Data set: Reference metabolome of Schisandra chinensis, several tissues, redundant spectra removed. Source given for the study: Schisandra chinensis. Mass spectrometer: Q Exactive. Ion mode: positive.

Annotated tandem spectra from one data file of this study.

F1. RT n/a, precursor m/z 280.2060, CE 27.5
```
'79.0549','8.9' C6H7+
'103.0546','5.7' C8H7+
'105.0703','100.0' C8H9+
'106.0737','2.3'
'176.1435','5.9' C12H18N+
'280.2059','78.0' C20H26N+ (precursor)
```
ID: Composition C20H26N+; not identified further. (p = 0.99)

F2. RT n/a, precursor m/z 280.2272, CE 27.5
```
'60.0452','3.2' C2H6NO+
'71.0500','3.2' C4H7O+
'81.0706','3.1' C6H9+
'93.0704','2.7' C7H9+
'95.0862','4.8' C7H11+
'105.0705','5.6' C8H9+
'107.0860','4.7' C8H11+
'108.0813','5.5' C7H10N+
'109.1015','2.0' C8H13+
'119.0859','7.2' C9H11+
'122.0970','2.1' C8H12N+
'133.1011','3.7' C10H13+
'145.1014','4.4' C11H13+
'147.1169','6.6' C11H15+
'159.1170','12.4'
'173.1324','3.1'
'176.1437','2.3' C12H18N+
'177.1642','2.2' C13H21+
'203.1796','15.0' C15H23+ loss of C2H7NO2
'244.2070','2.7' C17H26N+ loss of 2 H2O
'262.2166','17.1' C17H28NO+ loss of H2O
'280.2272','100.0' C17H30NO2+ (precursor)
```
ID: Composition C17H30NO2+; not identified further. (p = 0.99)

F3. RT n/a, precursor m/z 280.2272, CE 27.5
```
'55.0551','4.7' C4H7+
'60.0453','22.3' C2H6NO+
'67.0552','9.6' C5H7+
'69.0707','7.6' C5H9+
'70.0659','6.1' C4H8N+
'79.0549','5.7' C6H7+
'81.0705','18.2' C6H9+
'91.0548','8.0' C7H7+
'93.0705','11.0' C7H9+
'95.0861','28.7' C7H11+
'105.0702','29.3' C8H9+
'107.0860','12.9' C8H11+
'109.1016','18.6' C8H13+
'119.0859','34.6' C9H11+
'121.1019','9.6' C9H13+
'133.1015','19.7' C10H13+
'145.1012','6.1' C11H13+
'147.1169','38.1' C11H15+
'161.1327','7.2' C12H17+
'203.1796','70.8' C15H23+ loss of C2H7NO2
'262.2164','20.9' C17H28NO+ loss of H2O
'280.2272','100.0' C17H30NO2+ (precursor)
```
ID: Composition C17H30NO2+; not identified further. (p = 1.00)

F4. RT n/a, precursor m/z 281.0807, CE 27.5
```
'152.0620','5.4' C12H8+•
'153.0699','6.1' C12H9+
'154.0778','5.5' C12H10+•
'165.0700','16.8' C13H9+
'166.0779','4.4'
'171.0443','3.8' C11H7O2+
'181.0649','8.0' C13H9O+
'182.0727','48.4' C13H10O+•
'197.0962','12.7' C14H13O+ loss of C3O3
'199.0391','6.5' C12H7O3+ loss of C5H6O
'209.0597','4.1' C14H9O2+ loss of C3H4O2
'210.0675','35.3' C14H10O2+•
'223.0391','5.6'
'225.0909','51.4' C15H13O2+ loss of C2O2
'235.0755','4.2' C16H11O2+ loss of CH2O2
'237.0547','4.8' C15H9O3+ loss of C2H4O
'238.0624','29.7' C15H10O3+•
'251.0702','4.4' C16H11O3+ loss of CH2O
'252.0777','3.9'
'253.0859','42.8' C16H13O3+ loss of CO
'266.0571','10.4' C16H10O4+•
'281.0807','100.0' C17H13O4+ (precursor)
```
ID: Composition C17H13O4+; not identified further. (p = 1.00)

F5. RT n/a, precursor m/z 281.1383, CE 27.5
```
'55.0551','36.5' C4H7+
'79.0548','36.5' C6H7+
'83.0499','67.8' C5H7O+
'85.0291','43.7' C4H5O2+
'91.0547','43.4' C7H7+
'95.0861','32.3' C7H11+
'101.0965','45.6' C6H13O+
'105.0704','85.2' C8H9+
'107.0859','58.0' C8H11+
'119.0855','44.4' C9H11+
'123.0804','37.4' C8H11O+
'133.0650','72.0' C9H9O+
'133.1012','35.2' C10H13+
'135.0802','31.6' C9H11O+
'147.0917','47.7'
'149.0959','50.7' C10H13O+
'151.0746','50.5'
'161.0596','81.2' C10H9O2+
'179.0704','70.6' C10H11O3+
'217.1223','59.7' C14H17O2+ loss of CH2O2 + H2O
'245.1171','100.0' C15H17O3+ loss of 2 H2O
'263.1283','38.6' C15H19O4+ loss of H2O
```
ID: Ion C15H21O5+, likely [M+H]+ of C15H20O5; structure open. (p = 0.92)

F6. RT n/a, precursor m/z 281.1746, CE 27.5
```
'55.0551','31.7' C4H7+
'57.0344','25.0' C3H5O+
'67.0551','85.9' C5H7+
'69.0707','17.4' C5H9+
'79.0549','100.0' C6H7+
'81.0342','15.2' C5H5O+
'81.0706','65.6' C6H9+
'83.0498','33.3' C5H7O+
'91.0548','61.9' C7H7+
'93.0704','69.0' C7H9+
'95.0497','26.6' C6H7O+
'95.0861','41.1' C7H11+
'105.0703','50.3' C8H9+
'107.0860','22.9' C8H11+
'119.0858','33.8' C9H11+
'129.0702','18.9' C10H9+
'133.1012','15.2' C10H13+
'145.1012','11.4' C11H13+
'147.1168','38.0' C11H15+
'161.1326','14.7' C12H17+
'171.1168','30.3' C13H15+
'281.1761','26.5' C16H25O4+ (precursor)
```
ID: Composition C16H25O4+; not identified further. (p = 1.00)

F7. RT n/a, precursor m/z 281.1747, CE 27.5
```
'55.0551','32.0' C4H7+
'57.0344','25.1' C3H5O+
'67.0550','80.9' C5H7+
'69.0706','16.8' C5H9+
'79.0549','100.0' C6H7+
'81.0342','14.6' C5H5O+
'81.0706','62.9' C6H9+
'83.0498','34.5' C5H7O+
'91.0548','67.9' C7H7+
'93.0704','68.8' C7H9+
'95.0497','26.6' C6H7O+
'95.0860','38.0' C7H11+
'105.0704','43.5' C8H9+
'107.0859','24.5' C8H11+
'119.0857','29.1' C9H11+
'129.0700','15.5' C10H9+
'133.1014','14.9' C10H13+
'147.1169','36.2' C11H15+
'161.1325','14.3' C12H17+
'171.1169','26.5' C13H15+
'189.1275','11.6' C13H17O+ loss of C3H8O3
'281.1744','31.5' C16H25O4+ (precursor)
```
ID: Composition C16H25O4+; not identified further. (p = 1.00)

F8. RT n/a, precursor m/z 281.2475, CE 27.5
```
'55.0551','31.2' C4H7+
'59.0500','20.1' C3H7O+
'67.0551','40.2' C5H7+
'69.0707','40.0' C5H9+
'79.0549','19.5' C6H7+
'81.0706','100.0' C6H9+
'83.0862','16.1' C6H11+
'85.0654','24.5' C5H9O+
'93.0704','31.3' C7H9+
'95.0860','91.6' C7H11+
'97.1017','16.9' C7H13+
'105.0702','15.0' C8H9+
'107.0859','25.7' C8H11+
'109.1016','47.2' C8H13+
'119.0857','10.9' C9H11+
'121.1015','26.2' C9H13+
'123.1171','33.8' C9H15+
'135.1169','18.7' C10H15+
'137.1324','11.8' C10H17+
'147.1167','10.9' C11H15+
'149.1326','15.4' C11H17+
'281.2490','25.6' C18H33O2+ (precursor)
```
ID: Composition C18H33O2+; not identified further. Likely class: Fatty Acyls. (p = 1.00)

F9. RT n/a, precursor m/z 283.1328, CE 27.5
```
'55.0187','19.0' C3H3O+
'79.0550','11.3' C6H7+
'91.0548','34.6' C7H7+
'93.0705','27.2' C7H9+
'95.0497','9.5' C6H7O+
'103.0547','68.2' C8H7+
'104.0626','9.4'
'105.0704','15.4' C8H9+
'107.0496','28.1' C7H7O+
'115.0542','10.7' C9H7+
'117.0703','44.5' C9H9+
'121.0651','100.0' C8H9O+
'131.0491','22.2' C9H7O+
'132.0573','9.5'
'133.0651','13.1' C9H9O+
'135.0442','8.7' C8H7O2+
'137.0599','11.6' C8H9O2+
'149.0599','65.8' C9H9O2+
'150.0675','31.7' C9H10O2+•
'213.0547','44.7' C13H9O3+ loss of C5H10
'242.0938','18.0' C15H14O3+•
'283.1326','26.8' C18H19O3+ (precursor)
```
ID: Composition C18H19O3+; not identified further. Likely class: Benzene and substituted derivatives. (p = 1.00)

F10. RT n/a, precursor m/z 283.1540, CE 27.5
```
'55.0188','4.3' C3H3O+
'57.0707','2.2'
'67.0550','6.5' C5H7+
'69.0343','20.4' C4H5O+
'69.0707','100.0' C5H9+
'71.0135','2.6'
'79.0548','2.3'
'81.0706','24.6' C6H9+
'83.0498','2.9'
'85.0291','7.3' C4H5O2+
'91.0547','2.0'
'93.0703','2.3'
'95.0860','5.9' C7H11+
'97.0289','15.4' C5H5O2+
'107.0860','2.4'
'109.0652','3.0'
'109.1016','5.2' C8H13+
'115.0394','7.9' C5H7O3+
'123.1171','32.5' C9H15+
'133.1010','2.0'
'151.1118','48.4' C10H15O+
'283.1537','4.8' C15H23O5+ (precursor)
```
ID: Composition C15H23O5+; not identified further. (p = 0.99)

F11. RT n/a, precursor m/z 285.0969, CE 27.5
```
'91.0548','5.3' C7H7+
'105.0702','3.7'
'107.0497','3.6'
'119.0496','4.5' C8H7O+
'121.0652','7.1' C8H9O+
'133.0648','2.7'
'135.0441','2.3'
'137.0598','3.3'
'149.0597','8.9' C9H9O2+
'151.0753','2.9'
'153.0546','17.1' C8H9O3+
'161.0598','100.0' C10H9O2+
'162.0631','3.8'
'168.0781','14.1' C9H12O3+•
'175.0756','6.5' C11H11O2+
'179.0703','21.1' C10H11O3+
'181.0498','3.4'
'193.0862','5.7' C11H13O3+ loss of C2H4O4
'196.0731','11.4' C10H12O4+•
'203.0703','16.2' C12H11O3+ loss of CH6O4
'211.0966','9.7' C11H15O4+ loss of C2H2O3
'221.0806','14.4' C12H13O4+ loss of CH2O2 + H2O
```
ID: Composition C13H17O7+; not identified further. (p = 0.96)

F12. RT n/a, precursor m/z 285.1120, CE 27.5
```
'105.0704','3.2'
'137.0596','2.7'
'146.0363','4.0'
'153.0696','2.8'
'154.0775','2.7'
'161.0598','15.7' C10H9O2+
'165.0700','26.4' C13H9+
'181.0649','4.9' C13H9O+
'182.0729','10.1' C13H10O+•
'193.0649','22.8' C14H9O+ loss of C3H8O3
'194.0729','3.0'
'210.0675','20.6' C14H10O2+•
'211.0747','2.9'
'221.0597','29.4' C15H9O2+ loss of C2H8O2
'222.0652','2.4'
'225.0910','37.3' C15H13O2+ loss of C2H4O2
'238.0624','10.8' C15H10O3+•
'239.0700','3.4'
'253.0859','100.0' C16H13O3+ loss of CH4O
'254.0910','6.9'
'270.0887','4.0'
'285.1120','39.9' C17H17O4+ (precursor)
```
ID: Composition C17H17O4+; not identified further. (p = 1.00)
